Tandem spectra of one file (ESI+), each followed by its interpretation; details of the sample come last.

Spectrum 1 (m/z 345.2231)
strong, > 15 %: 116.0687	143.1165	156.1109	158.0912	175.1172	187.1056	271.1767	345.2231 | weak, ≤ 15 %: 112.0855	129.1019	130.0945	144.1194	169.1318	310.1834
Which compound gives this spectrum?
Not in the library, but it fragments like isoleucylarginine (CCC(C)C(N)C(=O)NC(CCCN=C(N)N)C(=O)O) offset by +57.0215 = +C2H3NO. Likely C14H28N6O4, observed as [M+H]+. The scaffold is a hypothesis. RT = 1.2 min.
Assigned peaks: 112.0855 C5H10N3+; 129.1019 C6H13N2O+; 143.1165 C7H15N2O+; 158.0912 C6H12N3O2+; 175.1172 C6H15N4O2+; 187.1056 C8H15N2O3+; 310.1834 C14H24N5O3+ loss of H2O + NH3; 345.2231 C14H29N6O4+ (precursor)

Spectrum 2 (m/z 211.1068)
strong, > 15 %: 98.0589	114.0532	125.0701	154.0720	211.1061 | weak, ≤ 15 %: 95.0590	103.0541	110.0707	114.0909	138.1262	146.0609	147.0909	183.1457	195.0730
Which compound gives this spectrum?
C10H15N2O3+; most likely C10H14N2O3 as [M+H]+. No structure assigned. Estimated probability 0.75. RT = 2.8 min.
Assigned peaks: 95.0590 C5H7N2+; 98.0589 C5H8NO+; 103.0541 C8H7+; 114.0532 C5H8NO2+ loss of C5H7NO; 114.0909 C6H12NO+ loss of C4H3NO2; 125.0701 C6H9N2O+ loss of C4H6O2; 147.0909 C9H11N2+ loss of CH2O2 + H2O; 154.0720 C7H10N2O2+•; 211.1061 C10H15N2O3+ (precursor)
Chance of each structure for C10H14N2O3 [M+H]+: Cyclic-Pro-hyp, O=C1C2CC(O)CN2C(=O)C2CCCN12, p=0.36; not listed, p=0.64

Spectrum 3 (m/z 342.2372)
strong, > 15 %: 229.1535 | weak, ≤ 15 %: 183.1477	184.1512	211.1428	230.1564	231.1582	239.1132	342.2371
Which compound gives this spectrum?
diprotin A, CCC(C)C(N)C(=O)N1CCCC1C(=O)NC(C(=O)O)C(C)CC or a close isomer (C17H31N3O4, [M+H]+). Estimated probability 0.95. RT = 4.3 min.
Assigned peaks: 183.1477 C10H19N2O+; 229.1535 C11H21N2O3+; 342.2371 C17H32N3O4+ (precursor)
Chance of each structure for C17H31N3O4 [M+H]+: diprotin A, CCC(C)C(N)C(=O)N1CCCC1C(=O)NC(C(=O)O)C(C)CC, p=0.40; Ile-Pro-Leu, CCC(C)C(N)C(=O)N1CCCC1C(=O)NC(CC(C)C)C(=O)O, p=0.06; Leu-Pro-Ile, CCC(C)C(NC(=O)C1CCCN1C(=O)C(N)CC(C)C)C(=O)O, p=0.05; not listed, p=0.49

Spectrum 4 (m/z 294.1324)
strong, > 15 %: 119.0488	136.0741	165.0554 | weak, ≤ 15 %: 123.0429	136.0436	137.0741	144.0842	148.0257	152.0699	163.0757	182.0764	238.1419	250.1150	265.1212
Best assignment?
C15H20NO5+; most likely C15H19NO5 as [M+H]+. No structure assigned. Likely class: Carboxylic acids and derivatives. Estimated probability 0.98. RT = 7.3 min.
Assigned peaks: 119.0488 C8H7O+; 123.0429 C7H7O2+; 136.0741 C8H10NO+; 152.0699 C8H10NO2+; 165.0554 C12H7N+•; 238.1419 C13H20NO3+ loss of C2O2

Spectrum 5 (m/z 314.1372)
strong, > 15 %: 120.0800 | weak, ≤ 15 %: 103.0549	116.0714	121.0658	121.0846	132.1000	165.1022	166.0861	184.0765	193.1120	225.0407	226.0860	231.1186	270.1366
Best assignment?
C18H20NO4+; most likely C18H19NO4 as [M+H]+. No structure assigned. Likely class: Carboxylic acids and derivatives. Estimated probability 0.91. RT = 7.9 min.
Assigned peaks: 120.0800 C8H10N+; 132.1000 C6H14NO2+; 225.0407 C13H7NO3+•
Chance of each structure for C18H19NO4 [M+H]+: O=C(CCc1ccc(O)cc1)NC(Cc1ccccc1)C(=O)O, p=0.14; 2-[[2-(4-methoxyphenyl)acetyl]amino]-3-phenylpropanoic acid, COc1ccc(CC(=O)NC(Cc2ccccc2)C(=O)O)cc1, p=0.12; 2-[[2-(3-methoxyphenyl)acetyl]amino]-3-phenylpropanoic acid, COc1cccc(CC(=O)NC(Cc2ccccc2)C(=O)O)c1, p=0.10; 2-(3-phenoxypropanoylamino)-3-phenylpropanoic acid, O=C(CCOc1ccccc1)NC(Cc1ccccc1)C(=O)O, p=0.05; not listed, p=0.59

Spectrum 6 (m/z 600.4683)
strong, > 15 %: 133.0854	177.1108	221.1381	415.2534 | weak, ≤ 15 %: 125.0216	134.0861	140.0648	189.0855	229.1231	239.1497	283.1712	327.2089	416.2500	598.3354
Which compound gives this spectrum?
Ion formula C30H66NO10+; adduct and structure open. Estimated probability 1.00. RT = 9.0 min.
Assigned peaks: 125.0216 C6H5O3+; 133.0854 C6H13O3+; 177.1108 C8H17O4+; 221.1381 C13H19NO2+•; 283.1712 C12H27O7+

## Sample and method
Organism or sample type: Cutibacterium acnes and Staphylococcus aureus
Acquired on: maXis
Study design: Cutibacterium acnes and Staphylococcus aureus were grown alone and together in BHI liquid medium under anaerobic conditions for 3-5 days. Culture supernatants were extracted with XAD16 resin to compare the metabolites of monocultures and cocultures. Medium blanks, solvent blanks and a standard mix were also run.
Medium: BHI liquid medium
Method: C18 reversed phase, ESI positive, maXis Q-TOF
Material: culture supernatant XAD16 extract
Strain: KPA171202 and JE2
Treatment: coculture
Setting: anaerobic culture
Project: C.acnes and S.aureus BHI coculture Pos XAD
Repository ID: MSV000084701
